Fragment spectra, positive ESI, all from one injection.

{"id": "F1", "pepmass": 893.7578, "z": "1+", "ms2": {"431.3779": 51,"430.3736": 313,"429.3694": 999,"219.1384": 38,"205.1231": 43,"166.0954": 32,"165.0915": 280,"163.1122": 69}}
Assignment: Composition C58H101O6+; not identified further. Confidence 0.97. Retention 528 s.
Assigned peaks: 163.1122 C11H15O+; 165.0915 C10H13O2+; 205.1231 C13H17O2+; 429.3694 C29H49O2+

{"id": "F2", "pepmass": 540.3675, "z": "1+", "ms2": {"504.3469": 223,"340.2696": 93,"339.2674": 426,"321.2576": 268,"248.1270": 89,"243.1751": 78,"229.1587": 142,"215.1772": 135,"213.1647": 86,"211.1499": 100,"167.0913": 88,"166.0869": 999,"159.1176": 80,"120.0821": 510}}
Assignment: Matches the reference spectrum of Phe-DCA. Formula C33H49NO5, ion [M+H]+, structure CC(CCC(=O)NC(Cc1ccccc1)C(=O)O)C1CCC2C3CCC4CC(O)CCC4(C)C3CC(O)C12C. Alternative with the same formula: Phe-HDCA (CC(CCC(=O)NC(Cc1ccccc1)C(=O)O)C1CCC2C3CC(O)C4CC(O)CCC4(C)C3CCC12C). Retention 355 s.
Assigned peaks: 120.0821 C8H10N+; 159.1176 C12H15+; 166.0869 C9H12NO2+; 211.1499 C16H19+; 213.1647 C16H21+; 229.1587 C16H21O+; 243.1751 C17H23O+; 248.1270 C14H18NO3+; 321.2576 C24H33+; 339.2674 C24H35O+; 504.3469 C33H46NO3+ loss of 2 H2O

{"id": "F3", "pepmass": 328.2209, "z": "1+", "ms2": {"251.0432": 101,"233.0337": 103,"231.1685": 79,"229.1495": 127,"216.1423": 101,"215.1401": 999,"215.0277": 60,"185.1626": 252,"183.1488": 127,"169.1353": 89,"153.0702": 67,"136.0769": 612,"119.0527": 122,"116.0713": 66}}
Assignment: C16H30N3O4+; most likely C16H29N3O4 as [M+H]+. No structure assigned. Confidence 0.92. Retention 158 s.
Assigned peaks: 116.0713 C5H10NO2+; 136.0769 C8H10NO+; 153.0702 C12H9+; 183.1488 C10H19N2O+; 215.1401 C10H19N2O3+; 231.1685 C11H23N2O3+ loss of C5H7NO

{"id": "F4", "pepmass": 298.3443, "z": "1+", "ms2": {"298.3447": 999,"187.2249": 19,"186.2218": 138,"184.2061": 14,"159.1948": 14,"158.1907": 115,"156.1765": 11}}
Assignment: Composition C20H44N+; not identified further. Class: Organonitrogen compounds. Confidence 1.00. Retention 351 s.
Assigned peaks: 158.1907 C10H24N+; 184.2061 C12H26N+; 186.2218 C12H28N+; 298.3447 C20H44N+ precursor

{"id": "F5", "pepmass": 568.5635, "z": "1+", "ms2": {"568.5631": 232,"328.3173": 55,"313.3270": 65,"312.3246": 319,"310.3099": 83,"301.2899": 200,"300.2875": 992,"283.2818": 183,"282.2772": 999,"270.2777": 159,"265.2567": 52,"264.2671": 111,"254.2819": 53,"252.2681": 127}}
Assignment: Composition C36H74NO3+; not identified further. Confidence 0.92. Retention 508 s.
Assigned peaks: 252.2681 C17H34N+; 264.2671 C18H34N+; 270.2777 C17H36NO+; 282.2772 C18H36NO+; 300.2875 C18H38NO2+; 310.3099 C20H40NO+; 312.3246 C20H42NO+; 568.5631 C36H74NO3+ precursor

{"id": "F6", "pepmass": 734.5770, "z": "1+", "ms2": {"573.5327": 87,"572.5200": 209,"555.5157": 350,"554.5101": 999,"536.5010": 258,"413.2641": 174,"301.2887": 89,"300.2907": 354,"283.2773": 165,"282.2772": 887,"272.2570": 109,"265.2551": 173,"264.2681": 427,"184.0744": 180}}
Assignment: C40H80NO10+; most likely C40H79NO10 as [M+H]+. No structure assigned. Class: Sphingolipids. Confidence 0.98. Retention 490 s.
Assigned peaks: 184.0744 C12H10NO+; 264.2681 C18H34N+; 265.2551 C18H33O+; 272.2570 C16H34NO2+; 282.2772 C18H36NO+; 300.2907 C18H38NO2+; 301.2887 C22H37+; 536.5010 C34H66NO3+; 554.5101 C34H68NO4+; 572.5200 C34H70NO5+

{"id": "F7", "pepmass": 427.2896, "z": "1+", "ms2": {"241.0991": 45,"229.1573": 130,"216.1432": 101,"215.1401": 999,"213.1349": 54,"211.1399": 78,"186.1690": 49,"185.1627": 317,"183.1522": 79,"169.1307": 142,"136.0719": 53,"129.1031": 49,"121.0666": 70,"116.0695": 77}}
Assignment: C21H39N4O5+; most likely C21H38N4O5 as [M+H]+. No structure assigned. Class: Polypeptides. Confidence 0.92. Retention 181 s.
Assigned peaks: 129.1031 C6H13N2O+; 136.0719 C3H10N3O3+; 211.1399 C6H19N4O4+; 213.1349 C9H17N4O2+; 215.1401 C10H19N2O3+
Structure candidates for C21H38N4O5 [M+H]+, most likely first: CC(C)CC(NC(=O)C(N)C(C)C)C(=O)N1CCCC1C(=O)NC(C(=O)O)C(C)C (0.20); CCC(C)C(NC(=O)C(N)C(C)C)C(=O)N1CCCC1C(=O)NC(C(=O)O)C(C)C (in silico) (0.08); not listed (0.72)

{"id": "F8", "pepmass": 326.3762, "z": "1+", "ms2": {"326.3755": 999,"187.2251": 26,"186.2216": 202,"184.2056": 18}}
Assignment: Didecyl-dimethylammonium, CCCCCCCCCC[N+](C)(C)CCCCCCCCCC or a close isomer (C22H48N, [M]+). Class: Organonitrogen compounds. Confidence 0.96. Retention 375 s.
Assigned peaks: 184.2056 C12H26N+; 186.2216 C12H28N+; 326.3755 C22H48N+ precursor
Structure candidates for C22H48N [M]+, most likely first: Didecyl-dimethylammonium, CCCCCCCCCC[N+](C)(C)CCCCCCCCCC (0.96); not listed (0.04)

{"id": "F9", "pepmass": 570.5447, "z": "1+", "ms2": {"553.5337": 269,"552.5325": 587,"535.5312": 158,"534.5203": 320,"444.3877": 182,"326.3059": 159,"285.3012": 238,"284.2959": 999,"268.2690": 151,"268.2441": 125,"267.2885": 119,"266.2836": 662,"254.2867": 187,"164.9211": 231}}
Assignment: [M+H]+ of Cer 35:0;O3, C35H71NO4. Confidence 0.93. Retention 549 s.
Assigned peaks: 254.2867 C17H36N+; 266.2836 C18H36N+; 284.2959 C18H38NO+; 326.3059 C20H40NO2+; 534.5203 C35H68NO2+ loss of 2 H2O; 552.5325 C35H70NO3+ loss of H2O

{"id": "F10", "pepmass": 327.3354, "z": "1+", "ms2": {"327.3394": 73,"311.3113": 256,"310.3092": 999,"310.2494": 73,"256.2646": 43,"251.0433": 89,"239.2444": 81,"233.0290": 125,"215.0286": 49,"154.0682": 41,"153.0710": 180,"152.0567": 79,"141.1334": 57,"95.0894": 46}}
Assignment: C20H43N2O+; most likely C20H42N2O as [M+H]+. No structure assigned. Confidence 0.94. Retention 334 s.
Assigned peaks: 256.2646 C16H34NO+ loss of C4H9N; 310.3092 C20H40NO+ loss of NH3; 327.3394 C20H43N2O+ precursor
Structure candidates for C20H42N2O [M+H]+, most likely first: N-(2-aminoethyl)octadecanamide, CCCCCCCCCCCCCCCCCC(=O)NCCN (0.20); palmitoylputrescine, CCCCCCCCCCCCCCCC(=O)NCCCCN (0.08); not listed (0.72)

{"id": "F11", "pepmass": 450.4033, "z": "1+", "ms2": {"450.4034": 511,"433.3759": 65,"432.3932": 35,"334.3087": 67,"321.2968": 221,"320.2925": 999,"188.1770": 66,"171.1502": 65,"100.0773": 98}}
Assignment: C27H52N3O2+; most likely C27H51N3O2 as [M+H]+. No structure assigned. Confidence 0.95. Retention 326 s.
Assigned peaks: 171.1502 C9H19N2O+; 320.2925 C21H38NO+; 334.3087 C22H40NO+; 433.3759 C27H49N2O2+ loss of NH3; 450.4034 C27H52N3O2+ precursor

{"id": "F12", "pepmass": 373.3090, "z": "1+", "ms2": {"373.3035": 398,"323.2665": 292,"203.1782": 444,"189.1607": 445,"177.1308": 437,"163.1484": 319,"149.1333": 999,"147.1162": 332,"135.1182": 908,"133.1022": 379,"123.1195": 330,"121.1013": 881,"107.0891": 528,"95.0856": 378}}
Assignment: Composition C25H41O2+; not identified further. Class: Steroids and steroid derivatives. Confidence 1.00. Retention 443 s.
Assigned peaks: 95.0856 C7H11+; 121.1013 C9H13+; 133.1022 C10H13+; 135.1182 C10H15+; 147.1162 C11H15+; 149.1333 C11H17+; 163.1484 C12H19+; 203.1782 C15H23+
Structure candidates, most likely first: COC(=O)CCC(C)C1CCC2C3CCC4CC(O)CCC4(C)C3CCC12C as [M+H-H2O]+ (0.38); COC(=O)CCC(C)C1CCC2C3CCC4CCCCC4(C)C3=CCC12C as [M+H]+ (0.07); COC(=O)CCC(C)C1CCC2C3CCC4CCC(O)CC4(C)C3CCC12C as [M+H-H2O]+ (0.03); CC(CCC(=O)OCO)C1CCC2C3CCC4CCCCC4(C)C3CCC12C as [M+H-H2O]+ (0.03); COC(=O)CCC(C)C1CCC2C3CCC4(O)CCCCC4(C)C3CCC12C as [M+H-H2O]+ (0.03); not listed (0.46)

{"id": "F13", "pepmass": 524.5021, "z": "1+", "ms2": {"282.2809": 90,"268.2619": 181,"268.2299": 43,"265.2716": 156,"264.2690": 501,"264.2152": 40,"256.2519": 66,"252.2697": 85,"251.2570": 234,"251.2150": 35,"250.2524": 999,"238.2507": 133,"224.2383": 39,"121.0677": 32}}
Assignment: Lipid: Cer 33:1;O2 (C33H65NO3, [M+H]+). Retention 549 s.
Assigned peaks: 250.2524 C17H32N+; 252.2697 C17H34N+; 264.2690 C18H34N+; 268.2619 C17H34NO+; 282.2809 C18H36NO+

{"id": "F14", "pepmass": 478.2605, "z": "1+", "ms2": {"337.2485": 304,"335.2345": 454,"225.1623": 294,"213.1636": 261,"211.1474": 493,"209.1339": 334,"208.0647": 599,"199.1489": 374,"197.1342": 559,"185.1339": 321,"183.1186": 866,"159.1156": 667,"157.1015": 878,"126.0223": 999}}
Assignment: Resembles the [M+H-2H2O]+ spectrum of (((3a,7a,14a)-3,7,14-trihydroxy-24-oxocholan-24-yl)amino)ethanesulfonic acid (CC(CCC(=O)NCCS(=O)(=O)O)C1CCC2(O)C3C(O)CC4CC(O)CCC4(C)C3CCC12C, m/z 480.2778); the precursor differs by -H2. Ion formula C26H40NO5S+. The link is tentative. Retention 219 s.
Assigned peaks: 126.0223 C2H8NO3S+; 157.1015 C12H13+; 159.1156 C12H15+; 183.1186 C14H15+; 185.1339 C14H17+; 199.1489 C15H19+; 208.0647 C7H14NO4S+; 209.1339 C16H17+; 211.1474 C16H19+; 213.1636 C16H21+; 225.1623 C17H21+; 335.2345 C24H31O+

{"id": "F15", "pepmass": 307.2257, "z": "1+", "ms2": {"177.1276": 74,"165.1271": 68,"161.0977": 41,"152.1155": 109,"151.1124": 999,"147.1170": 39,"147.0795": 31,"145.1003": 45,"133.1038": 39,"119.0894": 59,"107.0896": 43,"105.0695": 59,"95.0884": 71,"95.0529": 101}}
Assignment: Composition C19H31O3+; not identified further. Confidence 0.99. Retention 392 s.
Assigned peaks: 105.0695 C8H9+; 145.1003 C11H13+; 151.1124 C10H15O+; 165.1271 C11H17O+; 177.1276 C12H17O+
Structure candidates for C19H30O3 [M+H]+, most likely first: CCC=CCC1C(=O)C=CC1CCCCCCCC(=O)OC (0.09); methyl 9-(5-pentylfuran-2-yl)non-8-enoate, CCCCCc1ccc(C=CCCCCCCC(=O)OC)o1 (0.08); CCCC=CC1=C(CCCCCCCC(=O)OC)C(=O)CC1 (0.06); not listed (0.77)

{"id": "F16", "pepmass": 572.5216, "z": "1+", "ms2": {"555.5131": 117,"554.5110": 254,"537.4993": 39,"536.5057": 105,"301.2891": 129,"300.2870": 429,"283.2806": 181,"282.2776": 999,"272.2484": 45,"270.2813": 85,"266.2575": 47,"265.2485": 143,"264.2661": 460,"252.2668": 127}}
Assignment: C34H70NO5+; most likely C34H69NO5 as [M+H]+. No structure assigned. Confidence 0.96. Retention 525 s.
Assigned peaks: 252.2668 C17H34N+; 270.2813 C17H36NO+; 282.2776 C18H36NO+; 536.5057 C34H66NO3+ loss of 2 H2O; 554.5110 C34H68NO4+ loss of H2O

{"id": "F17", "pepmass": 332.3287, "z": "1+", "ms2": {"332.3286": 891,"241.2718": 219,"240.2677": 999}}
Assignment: Benzyl-dimethyl-tetradecylammonium, CCCCCCCCCCCCCC[N+](C)(C)Cc1ccccc1 or a close isomer (C23H42N, [M]+). Class: Benzene and substituted derivatives. Confidence 0.94. Retention 363 s.
Assigned peaks: 240.2677 C16H34N+ loss of C7H8; 332.3286 C23H42N+ precursor
Structure candidates for C23H42N [M]+, most likely first: Benzyl-dimethyl-tetradecylammonium, CCCCCCCCCCCCCC[N+](C)(C)Cc1ccccc1 (0.94); not listed (0.06)

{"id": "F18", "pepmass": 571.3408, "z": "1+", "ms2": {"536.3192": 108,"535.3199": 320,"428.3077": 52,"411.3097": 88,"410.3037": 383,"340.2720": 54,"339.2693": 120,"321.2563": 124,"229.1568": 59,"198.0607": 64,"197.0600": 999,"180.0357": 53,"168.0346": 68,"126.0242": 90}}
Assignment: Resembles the [M+H]+ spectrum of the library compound (CC(CCC(=O)NCC(=O)NCCS(=O)(=O)O)C1CCC2C3CCC4CC(O)CCC4(C)C3CC(O)C12C, m/z 557.3255); the precursor differs by +CH2. That gives C29H50N2O7S ([M+H]+). Reads as one more CH2 (methylated form or homolog). The formula is firmer than the structure. Retention 284 s.
Assigned peaks: 410.3037 C27H40NO2+; 535.3199 C29H47N2O5S+ loss of 2 H2O

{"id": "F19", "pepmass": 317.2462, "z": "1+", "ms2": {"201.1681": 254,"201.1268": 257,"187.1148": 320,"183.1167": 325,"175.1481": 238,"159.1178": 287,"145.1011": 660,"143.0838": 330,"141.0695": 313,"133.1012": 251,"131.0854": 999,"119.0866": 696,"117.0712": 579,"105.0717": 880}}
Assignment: Composition C21H33O2+; not identified further. Confidence 0.99. Retention 412 s.
Assigned peaks: 117.0712 C9H9+; 119.0866 C9H11+; 131.0854 C10H11+; 133.1012 C10H13+; 141.0695 C11H9+; 145.1011 C11H13+; 159.1178 C12H15+; 175.1481 C13H19+; 201.1268 C14H17O+

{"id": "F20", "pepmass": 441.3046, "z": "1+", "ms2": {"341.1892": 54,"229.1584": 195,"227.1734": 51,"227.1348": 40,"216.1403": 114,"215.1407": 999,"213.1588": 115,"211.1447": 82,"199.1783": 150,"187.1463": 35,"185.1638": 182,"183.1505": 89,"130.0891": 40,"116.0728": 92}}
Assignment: C22H41N4O5+; most likely C22H40N4O5 as [M+H]+. No structure assigned. Confidence 0.91. Retention 196 s.
Assigned peaks: 183.1505 C10H19N2O+; 185.1638 C10H21N2O+; 211.1447 C11H19N2O2+; 213.1588 C11H21N2O2+; 215.1407 C10H19N2O3+; 216.1403 C14H18NO+; 229.1584 C16H21O+
Structure candidates for C22H40N4O5 [M+H]+, most likely first: CC(C)CC(N)C(=O)NC(CC(C)C)C(=O)N1CCCC1C(=O)NC(C(=O)O)C(C)C (in silico) (0.04); CCC(C)C(NC(=O)C(N)CC(C)C)C(=O)N1CCCC1C(=O)NC(C(=O)O)C(C)C (in silico) (0.04); CCC(C)C(N)C(=O)NC(C(=O)N1CCCC1C(=O)NC(C(=O)O)C(C)C)C(C)CC (in silico) (0.03); CCC(C)C(N)C(=O)NC(CC(C)C)C(=O)N1CCCC1C(=O)NC(C(=O)O)C(C)C (in silico) (0.03); not listed (0.86)

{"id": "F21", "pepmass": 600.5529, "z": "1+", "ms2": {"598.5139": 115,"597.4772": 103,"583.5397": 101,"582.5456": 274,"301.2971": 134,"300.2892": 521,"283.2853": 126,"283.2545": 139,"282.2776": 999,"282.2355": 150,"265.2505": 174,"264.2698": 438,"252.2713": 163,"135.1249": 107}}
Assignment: Composition C36H74NO5+; not identified further. Confidence 1.00. Retention 552 s.
Assigned peaks: 264.2698 C18H34N+; 265.2505 C18H33O+; 282.2776 C18H36NO+; 300.2892 C18H38NO2+; 582.5456 C36H72NO4+ loss of H2O

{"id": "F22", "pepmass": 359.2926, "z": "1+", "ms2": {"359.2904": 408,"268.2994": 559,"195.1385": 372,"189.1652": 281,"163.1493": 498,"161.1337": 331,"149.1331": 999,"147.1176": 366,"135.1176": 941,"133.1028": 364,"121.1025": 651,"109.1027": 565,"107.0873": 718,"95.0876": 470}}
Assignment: Composition C24H39O2+; not identified further. Class: Steroids and steroid derivatives. Confidence 1.00. Retention 386 s.
Assigned peaks: 109.1027 C8H13+; 121.1025 C9H13+; 135.1176 C10H15+; 147.1176 C11H15+; 149.1331 C11H17+; 161.1337 C12H17+; 163.1493 C12H19+; 189.1652 C14H21+; 195.1385 C12H19O2+

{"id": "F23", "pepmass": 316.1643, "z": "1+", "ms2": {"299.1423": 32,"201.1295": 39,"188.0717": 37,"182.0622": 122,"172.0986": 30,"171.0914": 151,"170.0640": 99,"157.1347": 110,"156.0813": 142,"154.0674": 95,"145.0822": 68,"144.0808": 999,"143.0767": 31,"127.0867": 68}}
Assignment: C17H22N3O3+; most likely C17H21N3O3 as [M+H]+. No structure assigned. Class: Carboxylic acids and derivatives. Confidence 0.94. Retention 170 s.
Assigned peaks: 127.0867 C6H11N2O+; 144.0808 C10H10N+; 156.0813 C11H10N+; 157.1347 C8H17N2O+; 171.0914 C11H11N2+
Structure candidates for C17H21N3O3 [M+H]+, most likely first: CC(C)C(NC(=O)C1Cc2c([nH]c3ccccc23)CN1)C(=O)O (in silico) (0.20); CC(C)C(NC(=O)N1CCc2c([nH]c3ccccc23)C1)C(=O)O (0.04); not listed (0.76)

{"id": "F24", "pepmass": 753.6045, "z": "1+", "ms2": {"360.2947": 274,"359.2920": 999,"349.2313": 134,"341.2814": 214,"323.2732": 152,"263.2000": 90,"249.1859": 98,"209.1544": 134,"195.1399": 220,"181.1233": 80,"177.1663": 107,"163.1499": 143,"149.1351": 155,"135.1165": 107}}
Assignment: Composition C48H81O6+; not identified further. Class: Steroids and steroid derivatives. Confidence 1.00. Retention 386 s.
Assigned peaks: 135.1165 C10H15+; 181.1233 C11H17O2+; 195.1399 C12H19O2+; 209.1544 C13H21O2+; 249.1859 C16H25O2+; 263.2000 C17H27O2+; 323.2732 C24H35+; 341.2814 C24H37O+; 359.2920 C24H39O2+

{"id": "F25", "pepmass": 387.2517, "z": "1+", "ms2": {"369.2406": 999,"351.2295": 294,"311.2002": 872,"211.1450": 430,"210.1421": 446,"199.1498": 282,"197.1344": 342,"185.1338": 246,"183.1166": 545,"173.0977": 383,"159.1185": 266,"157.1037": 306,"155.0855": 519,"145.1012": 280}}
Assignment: Composition C24H35O4+; not identified further. Class: Steroids and steroid derivatives. Confidence 1.00. Retention 306 s.
Assigned peaks: 145.1012 C11H13+; 155.0855 C12H11+; 173.0977 C12H13O+; 183.1166 C14H15+; 185.1338 C14H17+; 197.1344 C15H17+; 199.1498 C15H19+; 311.2002 C21H27O2+ loss of C3H8O2; 351.2295 C24H31O2+ loss of 2 H2O; 369.2406 C24H33O3+ loss of H2O
Structure candidates, most likely first: 12alpha-hydroxy-3-oxochola-4,6-dien-24-oate, CC(CCC(=O)O)C1CCC2C3C=CC4=CC(=O)CCC4(C)C3CC(O)C12C as [M+H]+ (0.30); 7alpha,12alpha-dihydroxy-3-oxochol-4-en-24-oate, CC(CCC(=O)O)C1CCC2C3C(O)CC4=CC(=O)CCC4(C)C3CC(O)C12C as [M+H-H2O]+ (0.05); not listed (0.65)

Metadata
Source given for the study: animalia
Mass spectrometer: maXis
Preparation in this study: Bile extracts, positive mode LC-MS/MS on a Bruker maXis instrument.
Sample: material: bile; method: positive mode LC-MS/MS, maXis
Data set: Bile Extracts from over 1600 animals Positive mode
